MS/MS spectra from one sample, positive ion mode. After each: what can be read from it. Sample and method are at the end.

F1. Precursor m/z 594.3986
{"peaks": [[161.1322, 10, "C12H17+"], [255.2094, 45, "C19H27+"], [256.2122, 12], [273.2192, 9, "C19H29O+"], [435.2730, 23, "C25H39O6+"], [436.2780, 8], [576.3892, 100, "C33H54NO7+ (loss of H2O)"], [577.3900, 37], [578.3921, 9], [594.3983, 19, "C33H56NO8+ precursor"]]}
Which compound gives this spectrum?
Likely formula C33H55NO8 ([M+H]+, ion C33H56NO8+). Likely class: Steroids and steroid derivatives. Confidence 0.93. Retention time: 2.9 min.
Chance of each structure for C33H55NO8 [M+H]+: CC1CNC2(OC3CC4C5CCC6CC(OC7OC(CO)C(O)C(O)C7O)CCC6(C)C5CCC4(C)C3C2C)C(O)C1 (in silico) 18%; none of these 82%

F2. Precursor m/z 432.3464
{"peaks": [[161.1318, 14, "C12H17+"], [255.2092, 13, "C19H27+"], [273.2197, 58, "C19H29O+"], [274.2256, 8], [385.3106, 7], [412.3206, 6], [414.3360, 100, "C27H44NO2+ (loss of H2O)"], [415.3379, 29], [432.3463, 26, "C27H46NO3+ precursor"]]}
Which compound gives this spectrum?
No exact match. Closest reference: 22,26-Imino-5alpha-cholestan-3beta,16beta-diol, CC1CCC(C(C)C2C(O)CC3C4CCC5CC(O)CCC5(C)C4CCC32C)NC1 ([M+H]+ 418.3680), shifted by +13.9793 (+O -H2). So [M+H]+ of C27H45NO3. Likely change: CH2 oxidized to a carbonyl. The scaffold is a hypothesis. Retention time: 2.9 min.

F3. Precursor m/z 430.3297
{"peaks": [[123.0809, 10, "C8H11O+"], [145.1008, 11, "C11H13+"], [162.1260, 10], [163.1104, 39, "C11H15O+"], [164.1154, 9], [180.1375, 37, "C11H18NO+"], [412.3195, 100, "C27H42NO2+ (loss of H2O)"], [413.3232, 37], [414.3281, 10], [430.3307, 34, "C27H44NO3+ precursor"]]}
Annotation?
Likely formula C27H43NO3 ([M+H]+, ion C27H44NO3+). Confidence 0.96. Retention time: 3.2 min.
Chance of each structure for C27H43NO3 [M+H]+: Peiminine, CC1CCC2N(C1)CC1C3CC4C(CC(=O)C5CC(O)CCC54C)C3CCC1C2(C)O 44%; CC1CCC2(NC1)OC1CC3C4CC=C5CC(O)CCC5(C)C4(O)CCC3(C)C1C2C 15%; CC1CCC2N(C1)CC1C3CC4C(CC=C5CC(O)CCC54C)C3CC(O)C1C2(C)O 7%; CC1CCC2(NC1)OC1CC3C4CCC5CC(O)CCC5(C)C4CC(=O)C3(C)C1C2C 5%; CC1CCC2N(C1)CC1C3CC4CC5(C)CCC(O)CC5C(=O)C4C3CCC1C2(C)O 4%; none of these 25%

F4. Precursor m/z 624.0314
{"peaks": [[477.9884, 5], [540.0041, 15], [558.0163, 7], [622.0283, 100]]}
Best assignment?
Unknown. Retention time: 3.9 min.

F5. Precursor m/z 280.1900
{"peaks": [[150.0902, 5, "C9H12NO+"], [195.0865, 7], [224.1267, 79, "C12H18NO3+ (loss of C4H8)"], [225.1306, 16], [280.1888, 100, "C16H26NO3+ precursor"]]}
Identity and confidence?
Likely formula C16H25NO3 ([M+H]+, ion C16H26NO3+). Confidence 0.97. Retention time: 5.8 min.

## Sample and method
Sample origin: Solanum umbelliferum
MS platform: maXis
Preparation in this study: Tissue extracted in 2:2:1 ethyl acetate:methanol:water with bead beating, dried, resuspended in 9:1 methanol:water; C18 Kinetex UHPLC, water/acetonitrile formic acid gradient, Bruker maXis QTOF ESI positive DDA.
Material: flower
Method: maXis QTOF, C18, positive mode
Dataset: 3D Nightshade MaXis
Accession: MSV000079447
